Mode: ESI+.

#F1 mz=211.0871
140.0519 = 77, 142.0491 = 78, 167.0643 = 80, 168.0687 = 999 (C11H8N2+•), 169.0727 = 66,
176.9817 = 143, 181.0749 = 105 (C12H9N2+ (CH2O lost)), 182.0841 = 75, 183.0922 = 160 (C12H11N2+ (CO lost)), 193.0685 = 77,
196.0643 = 211 (C12H8N2O+•), 196.0963 = 69, 197.0730 = 78, 211.0845 = 326 (C13H11N2O+ precursor)
Interpretation: Likely formula C13H10N2O ([M+H]+, ion C13H11N2O+). Observed at 1.0 min.
Structure candidates, most likely first: Pyocyanin, C[n+]1c2ccccc2nc2c([O-])cccc21 as [M+H]+, p=0.17; 1-Methoxyphenazine, COc1cccc2nc3ccccc3nc12 as [M+H]+, p=0.09; C[n+]1c2ccccc2nc2cc(O)ccc21 as [M]+, p=0.06; none of these, p=0.68

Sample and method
Sample origin: Pseudomonas aeruginosa
Instrument: maXis
Treatment: no bicarbonate (control)
Strain: PACF08
Dataset: Bicarbonate and Pseudomonas 3D
MassIVE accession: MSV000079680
